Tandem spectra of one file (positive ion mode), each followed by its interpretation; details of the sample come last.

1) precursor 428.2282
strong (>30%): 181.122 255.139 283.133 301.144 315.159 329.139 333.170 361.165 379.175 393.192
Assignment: Ion C21H34NO8+, likely [M+NH4]+ of C21H30O8; structure open. (p = 0.92). tR 494 s.
Fragment ions: 393.192 C21H29O7+ loss of H2O + NH3; 379.175 C20H27O7+ loss of CH7NO; 361.165 C20H25O6+ loss of CH9NO2; 333.170 C19H25O5+ loss of C2H9NO3; 329.139 C19H21O5+ loss of C2H13NO3; 315.159 C19H23O4+; 301.144 C18H21O4+; 283.133 C18H19O3+; 181.122 C11H17O2+

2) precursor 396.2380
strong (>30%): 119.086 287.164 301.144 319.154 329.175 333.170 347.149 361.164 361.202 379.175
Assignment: Ion C21H34NO6+, likely [M+NH4]+ of C21H30O6; structure open. (p = 0.96). tR 496 s.
Fragment ions: 361.202 C21H29O5+ loss of H2O + NH3; 333.170 C19H25O5+ loss of C2H9NO; 329.175 C20H25O4+ loss of CH9NO2; 319.154 C18H23O5+ loss of C3H11NO; 301.144 C18H21O4+ loss of C3H13NO2; 287.164 C18H23O3+; 119.086 C9H11+

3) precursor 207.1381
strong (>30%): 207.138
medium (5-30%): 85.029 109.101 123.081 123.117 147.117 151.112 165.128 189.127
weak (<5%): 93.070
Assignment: The ion is C13H19O2+. (p = 1.00). tR 498 s.
Fragment ions: 207.138 C13H19O2+ (precursor); 189.127 C13H17O+ loss of H2O; 165.128 C11H17O+ loss of C2H2O; 151.112 C10H15O+ loss of C3H4O; 147.117 C11H15+ loss of C2H4O2; 123.117 C9H15+ loss of C4H4O2; 123.081 C8H11O+ loss of C5H8O; 109.101 C8H13+ loss of C5H6O2; 93.070 C7H9+; 85.029 C4H5O2+

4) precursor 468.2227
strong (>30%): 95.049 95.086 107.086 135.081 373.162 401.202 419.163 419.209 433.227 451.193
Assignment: Ion C23H34NO9+, likely [M+NH4]+ of C23H30O9; structure open. (p = 0.93). tR 498 s.
Fragment ions: 135.081 C9H11O+; 107.086 C8H11+; 95.086 C7H11+; 95.049 C6H7O+

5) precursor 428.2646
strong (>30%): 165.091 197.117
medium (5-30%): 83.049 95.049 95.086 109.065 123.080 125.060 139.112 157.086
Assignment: The ion is C22H38NO7+. (p = 1.00). tR 498 s.
Fragment ions: 197.117 C11H17O3+; 165.091 C10H13O2+; 157.086 C8H13O3+; 139.112 C9H15O+; 125.060 C7H9O2+; 123.080 C8H11O+; 109.065 C7H9O+; 95.086 C7H11+; 95.049 C6H7O+; 83.049 C5H7O+

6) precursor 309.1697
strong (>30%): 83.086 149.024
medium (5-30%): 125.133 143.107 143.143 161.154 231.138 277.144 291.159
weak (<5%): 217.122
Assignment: Ion C17H25O5+, likely [M+H]+ of C17H24O5; structure open. (p = 0.99). tR 499 s.
Fragment ions: 291.159 C17H23O4+ loss of H2O; 277.144 C16H21O4+ loss of CH4O; 231.138 C15H19O2+ loss of C2H6O3; 217.122 C14H17O2+ loss of C3H8O3; 161.154 C9H21O2+; 149.024 C8H5O3+; 143.143 C9H19O+; 143.107 C8H15O2+; 125.133 C9H17+; 83.086 C6H11+

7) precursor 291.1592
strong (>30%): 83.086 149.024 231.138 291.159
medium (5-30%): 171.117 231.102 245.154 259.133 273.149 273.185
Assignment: The ion is C17H23O4+. (p = 1.00). tR 500 s.
Fragment ions: 291.159 C17H23O4+ (precursor); 273.149 C17H21O3+ loss of H2O; 259.133 C16H19O3+ loss of CH4O; 245.154 C16H21O2+ loss of CH2O2; 231.138 C15H19O2+ loss of C2H4O2; 231.102 C14H15O3+ loss of C3H8O; 171.117 C13H15+; 149.024 C8H5O3+; 83.086 C6H11+

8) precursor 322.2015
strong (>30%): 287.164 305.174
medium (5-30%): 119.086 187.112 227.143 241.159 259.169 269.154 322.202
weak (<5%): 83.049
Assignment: Ion C18H28NO4+, likely [M+NH4]+ of C18H24O4; structure open. (p = 0.98). tR 502 s.
Structure candidates for C18H24O4 [M+NH4]+, most likely first: CC1=CC(=O)C(C)(CCC(=O)O)C2C3CC4CC12CC4(C)O3 14%; CC(C=CC1(O)C(C)=C(C2CC2)C(=O)CC1(C)C)=CC(=O)O 13%; C=CCC1=C(C)C(O)(C=CC(C)=CC(=O)O)C(C)(C)CC1=O 6%; CC12CCC34CC3(CC(=O)O)C(=O)CCC4C1(C)CCC2=O 6%; not listed 61%
Fragment ions: 322.202 C18H28NO4+ (precursor); 305.174 C18H25O4+ loss of NH3; 287.164 C18H23O3+ loss of H2O + NH3; 269.154 C18H21O2+ loss of 2 H2O + NH3; 259.169 C17H23O2+ loss of CH5NO2; 241.159 C17H21O+ loss of CH7NO3; 227.143 C16H19O+ loss of C2H9NO3; 187.112 C13H15O+; 119.086 C9H11+; 83.049 C5H7O+

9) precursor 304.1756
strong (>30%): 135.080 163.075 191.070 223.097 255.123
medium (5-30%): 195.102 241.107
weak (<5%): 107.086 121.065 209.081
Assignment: The ion is C14H26NO6+. (p = 1.00). tR 505 s.
Fragment ions: 255.123 C13H19O5+ loss of CH7NO; 241.107 C12H17O5+ loss of C2H9NO; 223.097 C12H15O4+ loss of C2H11NO2; 195.102 C11H15O3+; 191.070 C11H11O3+; 163.075 C10H11O2+; 135.080 C9H11O+; 121.065 C8H9O+; 107.086 C8H11+

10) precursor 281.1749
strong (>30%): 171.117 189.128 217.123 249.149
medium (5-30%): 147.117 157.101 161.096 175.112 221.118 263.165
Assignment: Ion C16H25O4+, likely [M+H]+ of C16H24O4; structure open. (p = 0.97). tR 505 s.
Fragment ions: 263.165 C16H23O3+ loss of H2O; 249.149 C15H21O3+ loss of CH4O; 221.118 C13H17O3+ loss of C3H8O; 217.123 C14H17O2+ loss of C2H8O2; 189.128 C13H17O+ loss of C3H8O3; 175.112 C12H15O+; 171.117 C13H15+; 161.096 C11H13O+; 147.117 C11H15+

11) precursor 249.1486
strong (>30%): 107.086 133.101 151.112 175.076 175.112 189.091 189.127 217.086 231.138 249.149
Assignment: The ion is C15H21O3+. (p = 1.00) Possibly an in-source product of scan 10. tR 507 s.
Fragment ions: 249.149 C15H21O3+ (precursor); 231.138 C15H19O2+ loss of H2O; 189.127 C13H17O+ loss of C2H4O2; 189.091 C12H13O2+ loss of C3H8O; 175.112 C12H15O+ loss of C3H6O2; 175.076 C11H11O2+ loss of C4H10O; 151.112 C10H15O+ loss of C5H6O2; 133.101 C10H13+; 107.086 C8H11+

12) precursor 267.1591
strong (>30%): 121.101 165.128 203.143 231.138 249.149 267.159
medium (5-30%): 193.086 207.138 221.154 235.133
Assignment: The ion is C15H23O4+. (p = 1.00). tR 507 s.
Fragment ions: 267.159 C15H23O4+ (precursor); 249.149 C15H21O3+ loss of H2O; 235.133 C14H19O3+ loss of CH4O; 231.138 C15H19O2+ loss of 2 H2O; 221.154 C14H21O2+ loss of CH2O2; 207.138 C13H19O2+ loss of C2H4O2; 203.143 C14H19O+ loss of CH2O2 + H2O; 193.086 C11H13O3+ loss of C4H10O; 165.128 C11H17O+; 121.101 C9H13+

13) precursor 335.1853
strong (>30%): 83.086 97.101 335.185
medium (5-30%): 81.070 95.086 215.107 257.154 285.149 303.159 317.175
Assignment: The ion is C19H27O5+. (p = 1.00). tR 507 s.
Fragment ions: 335.185 C19H27O5+ (precursor); 317.175 C19H25O4+ loss of H2O; 303.159 C18H23O4+ loss of CH4O; 285.149 C18H21O3+ loss of CH6O2; 257.154 C17H21O2+ loss of C2H6O3; 215.107 C14H15O2+; 97.101 C7H13+; 95.086 C7H11+; 83.086 C6H11+; 81.070 C6H9+

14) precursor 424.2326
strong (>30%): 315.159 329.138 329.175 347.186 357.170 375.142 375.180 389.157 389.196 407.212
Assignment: Ion C22H34NO7+, likely [M+NH4]+ of C22H30O7; structure open. (p = 0.96). tR 508 s.
Fragment ions: 389.196 C22H29O6+ loss of H2O + NH3; 375.180 C21H27O6+ loss of CH7NO; 357.170 C21H25O5+ loss of CH9NO2; 347.186 C20H27O5+ loss of C2H7NO2; 329.175 C20H25O4+ loss of C2H9NO3; 329.138 C19H21O5+ loss of C3H13NO2; 315.159 C19H23O4+

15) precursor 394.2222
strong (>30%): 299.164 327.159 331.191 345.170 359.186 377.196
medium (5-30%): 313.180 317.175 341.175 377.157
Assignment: Ion C21H32NO6+, likely [M+NH4]+ of C21H28O6; structure open. (p = 0.96). tR 510 s.
Fragment ions: 377.196 C21H29O6+ loss of NH3; 359.186 C21H27O5+ loss of H2O + NH3; 345.170 C20H25O5+ loss of CH7NO; 341.175 C21H25O4+ loss of 2 H2O + NH3; 331.191 C20H27O4+ loss of CH5NO2; 327.159 C20H23O4+ loss of CH9NO2; 317.175 C19H25O4+ loss of C2H7NO2; 313.180 C20H25O3+ loss of CH7NO3; 299.164 C19H23O3+ loss of C2H9NO3

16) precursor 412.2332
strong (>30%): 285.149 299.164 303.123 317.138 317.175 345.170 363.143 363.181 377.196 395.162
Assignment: Ion C21H34NO7+, likely [M+NH4]+ of C21H30O7; structure open. (p = 0.95). tR 510 s.
Fragment ions: 377.196 C21H29O6+ loss of H2O + NH3; 363.181 C20H27O6+ loss of CH7NO; 345.170 C20H25O5+ loss of CH9NO2; 317.175 C19H25O4+ loss of C2H9NO3; 317.138 C18H21O5+ loss of C3H13NO2; 299.164 C19H23O3+; 285.149 C18H21O3+

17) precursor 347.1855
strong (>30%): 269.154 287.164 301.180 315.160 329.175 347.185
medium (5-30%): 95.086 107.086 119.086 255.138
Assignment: The ion is C20H27O5+. (p = 1.00). tR 511 s.
Fragment ions: 347.185 C20H27O5+ (precursor); 329.175 C20H25O4+ loss of H2O; 315.160 C19H23O4+ loss of CH4O; 301.180 C19H25O3+ loss of CH2O2; 287.164 C18H23O3+ loss of C2H4O2; 269.154 C18H21O2+ loss of C2H6O3; 255.138 C17H19O2+ loss of C3H8O3; 119.086 C9H11+; 107.086 C8H11+; 95.086 C7H11+

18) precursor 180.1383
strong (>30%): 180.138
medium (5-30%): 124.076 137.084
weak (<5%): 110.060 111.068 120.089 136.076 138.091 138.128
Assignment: The ion is C11H18NO+. (p = 1.00). tR 514 s.
Fragment ions: 180.138 C11H18NO+ (precursor); 138.091 C8H12NO+ loss of C3H6; 137.084 C8H11NO+•; 124.076 C7H10NO+ loss of C4H8; 110.060 C6H8NO+ loss of C5H10

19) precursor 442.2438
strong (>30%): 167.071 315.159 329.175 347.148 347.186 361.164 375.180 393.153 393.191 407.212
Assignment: Ion C22H36NO8+, likely [M+NH4]+ of C22H32O8; structure open. (p = 0.97). tR 515 s.
Fragment ions: 393.191 C21H29O7+ loss of CH7NO; 375.180 C21H27O6+ loss of CH9NO2; 361.164 C20H25O6+ loss of C2H11NO2; 347.186 C20H27O5+ loss of C2H9NO3; 347.148 C19H23O6+ loss of C3H13NO2; 329.175 C20H25O4+; 315.159 C19H23O4+; 167.071 C9H11O3+

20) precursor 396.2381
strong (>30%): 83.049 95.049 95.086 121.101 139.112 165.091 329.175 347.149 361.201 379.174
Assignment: The ion is C21H34NO6+. (p = 1.00). tR 517 s.
Fragment ions: 361.201 C21H29O5+ loss of H2O + NH3; 329.175 C20H25O4+ loss of CH9NO2; 165.091 C10H13O2+; 139.112 C9H15O+; 121.101 C9H13+; 95.086 C7H11+; 95.049 C6H7O+; 83.049 C5H7O+

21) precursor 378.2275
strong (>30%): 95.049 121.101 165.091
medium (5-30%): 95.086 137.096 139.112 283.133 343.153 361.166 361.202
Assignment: Ion C21H32NO5+, likely [M+NH4]+ of C21H28O5; structure open. (p = 0.95). tR 519 s.
Fragment ions: 361.202 C21H29O5+ loss of NH3; 283.133 C18H19O3+ loss of C3H13NO2; 165.091 C10H13O2+; 139.112 C9H15O+; 137.096 C9H13O+; 121.101 C9H13+; 95.086 C7H11+; 95.049 C6H7O+

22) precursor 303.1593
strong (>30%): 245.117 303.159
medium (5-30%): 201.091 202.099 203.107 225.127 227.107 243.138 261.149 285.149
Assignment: The ion is C18H23O4+. (p = 1.00). tR 520 s.
Fragment ions: 303.159 C18H23O4+ (precursor); 285.149 C18H21O3+ loss of H2O; 261.149 C16H21O3+ loss of C2H2O; 245.117 C15H17O3+ loss of C3H6O; 243.138 C16H19O2+ loss of C2H4O2; 227.107 C15H15O2+ loss of C3H8O2; 225.127 C16H17O+ loss of C2H6O3; 203.107 C13H15O2+; 202.099 C13H14O2+•; 201.091 C13H13O2+

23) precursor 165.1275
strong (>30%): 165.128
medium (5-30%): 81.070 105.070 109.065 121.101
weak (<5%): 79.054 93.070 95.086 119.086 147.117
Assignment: The ion is C11H17O+. (p = 1.00). tR 521 s.
Fragment ions: 165.128 C11H17O+ (precursor); 147.117 C11H15+ loss of H2O; 121.101 C9H13+ loss of C2H4O; 119.086 C9H11+ loss of C2H6O; 109.065 C7H9O+ loss of C4H8; 105.070 C8H9+ loss of C3H8O; 95.086 C7H11+ loss of C4H6O; 93.070 C7H9+ loss of C4H8O; 81.070 C6H9+ loss of C5H8O; 79.054 C6H7+ loss of C5H10O

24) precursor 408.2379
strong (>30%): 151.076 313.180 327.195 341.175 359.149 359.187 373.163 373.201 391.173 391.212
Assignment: Ion C22H34NO6+, likely [M+NH4]+ of C22H30O6; structure open. (p = 0.91). tR 522 s.
Fragment ions: 391.212 C22H31O6+ loss of NH3; 373.201 C22H29O5+ loss of H2O + NH3; 359.187 C21H27O5+ loss of CH7NO; 341.175 C21H25O4+ loss of CH9NO2; 327.195 C21H27O3+ loss of CH7NO3; 313.180 C20H25O3+ loss of C2H9NO3; 151.076 C9H11O2+

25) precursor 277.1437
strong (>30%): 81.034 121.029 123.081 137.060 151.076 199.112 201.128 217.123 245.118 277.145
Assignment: The ion is C16H21O4+. (p = 1.00). tR 524 s.
Fragment ions: 277.145 C16H21O4+ (precursor); 245.118 C15H17O3+ loss of CH4O; 217.123 C14H17O2+ loss of C2H4O2; 201.128 C14H17O+ loss of C2H4O3; 199.112 C14H15O+ loss of C2H6O3; 151.076 C9H11O2+; 137.060 C8H9O2+; 123.081 C8H11O+; 121.029 C7H5O2+; 81.034 C5H5O+

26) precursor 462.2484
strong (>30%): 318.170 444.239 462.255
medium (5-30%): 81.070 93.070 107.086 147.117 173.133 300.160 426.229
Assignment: Unknown. tR 524 s.

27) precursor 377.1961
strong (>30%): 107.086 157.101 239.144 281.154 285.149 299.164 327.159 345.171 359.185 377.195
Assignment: The ion is C21H29O6+. Likely class: Prenol lipids. (p = 1.00). tR 525 s.
Fragment ions: 377.195 C21H29O6+ (precursor); 359.185 C21H27O5+ loss of H2O; 345.171 C20H25O5+ loss of CH4O; 327.159 C20H23O4+ loss of CH6O2; 299.164 C19H23O3+ loss of C2H6O3; 285.149 C18H21O3+ loss of C3H8O3; 281.154 C19H21O2+ loss of C2H8O4; 239.144 C17H19O+; 157.101 C12H13+; 107.086 C8H11+

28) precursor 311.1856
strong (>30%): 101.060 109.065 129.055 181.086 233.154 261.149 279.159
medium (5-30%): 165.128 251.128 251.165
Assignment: The ion is C17H27O5+. (p = 0.99). tR 526 s.
Fragment ions: 279.159 C16H23O4+ loss of CH4O; 261.149 C16H21O3+ loss of CH6O2; 251.165 C15H23O3+ loss of C2H4O2; 251.128 C14H19O4+ loss of C3H8O; 233.154 C15H21O2+ loss of C2H6O3; 181.086 C10H13O3+; 165.128 C11H17O+; 129.055 C6H9O3+; 109.065 C7H9O+; 101.060 C5H9O2+

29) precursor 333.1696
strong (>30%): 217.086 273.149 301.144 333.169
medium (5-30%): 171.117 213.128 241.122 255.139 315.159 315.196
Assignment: The ion is C19H25O5+. (p = 1.00). tR 528 s.
Fragment ions: 333.169 C19H25O5+ (precursor); 315.159 C19H23O4+ loss of H2O; 301.144 C18H21O4+ loss of CH4O; 273.149 C17H21O3+ loss of C2H4O2; 255.139 C17H19O2+ loss of C2H6O3; 241.122 C16H17O2+ loss of C3H8O3; 217.086 C13H13O3+; 213.128 C15H17O+; 171.117 C13H15+

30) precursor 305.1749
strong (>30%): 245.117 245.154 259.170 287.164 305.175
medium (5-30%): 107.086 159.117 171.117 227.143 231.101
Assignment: The ion is C18H25O4+. (p = 1.00). tR 528 s.
Fragment ions: 305.175 C18H25O4+ (precursor); 287.164 C18H23O3+ loss of H2O; 259.170 C17H23O2+ loss of CH2O2; 245.154 C16H21O2+ loss of C2H4O2; 245.117 C15H17O3+ loss of C3H8O; 231.101 C14H15O3+ loss of C4H10O; 227.143 C16H19O+ loss of C2H6O3; 171.117 C13H15+; 159.117 C12H15+; 107.086 C8H11+

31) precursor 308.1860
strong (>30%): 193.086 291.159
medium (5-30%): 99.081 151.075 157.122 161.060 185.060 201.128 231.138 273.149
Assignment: Ion C17H26NO4+, likely [M+NH4]+ of C17H22O4; structure open. (p = 0.98). tR 529 s.
Fragment ions: 291.159 C17H23O4+ loss of NH3; 273.149 C17H21O3+ loss of H2O + NH3; 231.138 C15H19O2+ loss of C2H7NO2; 201.128 C14H17O+; 193.086 C11H13O3+; 161.060 C10H9O2+; 157.122 C9H17O2+; 151.075 C9H11O2+; 99.081 C6H11O+

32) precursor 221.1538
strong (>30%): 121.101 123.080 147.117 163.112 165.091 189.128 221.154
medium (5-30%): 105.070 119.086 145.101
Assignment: The ion is C14H21O2+. (p = 1.00). tR 530 s.
Fragment ions: 221.154 C14H21O2+ (precursor); 189.128 C13H17O+ loss of CH4O; 165.091 C10H13O2+ loss of C4H8; 163.112 C11H15O+ loss of C3H6O; 147.117 C11H15+ loss of C3H6O2; 145.101 C11H13+ loss of C3H8O2; 123.080 C8H11O+ loss of C6H10O; 121.101 C9H13+; 119.086 C9H11+; 105.070 C8H9+

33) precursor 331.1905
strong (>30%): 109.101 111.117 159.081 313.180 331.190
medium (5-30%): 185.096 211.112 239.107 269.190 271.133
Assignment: The ion is C20H27O4+. (p = 1.00). tR 530 s.
Fragment ions: 331.190 C20H27O4+ (precursor); 313.180 C20H25O3+ loss of H2O; 271.133 C17H19O3+ loss of C3H8O; 269.190 C19H25O+ loss of CH2O3; 211.112 C15H15O+; 185.096 C13H13O+; 159.081 C11H11O+; 111.117 C8H15+; 109.101 C8H13+

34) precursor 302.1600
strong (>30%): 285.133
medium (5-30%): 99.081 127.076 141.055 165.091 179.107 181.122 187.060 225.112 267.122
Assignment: Ion C14H24NO6+, likely [M+NH4]+ of C14H20O6; structure open. (p = 0.98). tR 531 s.
Fragment ions: 285.133 C14H21O6+ loss of NH3; 267.122 C14H19O5+ loss of H2O + NH3; 225.112 C12H17O4+ loss of C2H7NO2; 187.060 C8H11O5+; 181.122 C11H17O2+; 179.107 C11H15O2+; 165.091 C10H13O2+; 141.055 C7H9O3+; 127.076 C7H11O2+; 99.081 C6H11O+

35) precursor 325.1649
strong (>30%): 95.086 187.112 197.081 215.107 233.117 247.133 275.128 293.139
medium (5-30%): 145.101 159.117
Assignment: Ion C17H25O6+, likely [M+H]+ of C17H24O6; structure open. (p = 0.94). tR 531 s.
Fragment ions: 293.139 C16H21O5+ loss of CH4O; 275.128 C16H19O4+ loss of CH6O2; 247.133 C15H19O3+ loss of C2H6O3; 233.117 C14H17O3+ loss of C3H8O3; 215.107 C14H15O2+; 197.081 C10H13O4+; 187.112 C13H15O+; 159.117 C12H15+; 145.101 C11H13+; 95.086 C7H11+

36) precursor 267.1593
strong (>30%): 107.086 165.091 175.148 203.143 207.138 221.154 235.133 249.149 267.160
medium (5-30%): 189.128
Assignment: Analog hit: Damsin | C=C1C(=O)OC2C1CCC(C)C1CCC(=O)C12C | [M+H]+ | delta +18.0106 | +H2O. 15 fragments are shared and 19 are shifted. That gives C15H23O4+. The link is tentative. tR 534 s.
Fragment ions: 267.160 C15H23O4+ (precursor); 249.149 C15H21O3+ loss of H2O; 221.154 C14H21O2+ loss of CH2O2; 207.138 C13H19O2+ loss of C2H4O2; 203.143 C14H19O+ loss of CH2O2 + H2O; 189.128 C13H17O+ loss of C2H6O3; 175.148 C13H19+ loss of C2H4O4; 165.091 C10H13O2+; 107.086 C8H11+

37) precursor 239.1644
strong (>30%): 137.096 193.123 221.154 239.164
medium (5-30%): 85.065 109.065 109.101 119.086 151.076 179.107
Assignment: Ion C14H23O3+, likely [M+H]+ of C14H22O3; structure open. (p = 0.98). tR 535 s.
Fragment ions: 239.164 C14H23O3+ (precursor); 221.154 C14H21O2+ loss of H2O; 193.123 C12H17O2+ loss of C2H6O; 179.107 C11H15O2+ loss of C3H8O; 151.076 C9H11O2+ loss of C5H12O; 137.096 C9H13O+; 119.086 C9H11+; 109.101 C8H13+; 109.065 C7H9O+; 85.065 C5H9O+

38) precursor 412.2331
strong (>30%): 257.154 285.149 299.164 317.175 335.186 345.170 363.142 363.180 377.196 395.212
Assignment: Ion C21H34NO7+, likely [M+NH4]+ of C21H30O7; structure open. (p = 0.97). tR 536 s.
Fragment ions: 377.196 C21H29O6+ loss of H2O + NH3; 363.180 C20H27O6+ loss of CH7NO; 345.170 C20H25O5+ loss of CH9NO2; 335.186 C19H27O5+ loss of C2H7NO2; 317.175 C19H25O4+ loss of C2H9NO3; 299.164 C19H23O3+; 285.149 C18H21O3+

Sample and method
Source given for the study: Ocean Environmental Samples
Instrument: Q Exactive
Method: Q Exactive
Data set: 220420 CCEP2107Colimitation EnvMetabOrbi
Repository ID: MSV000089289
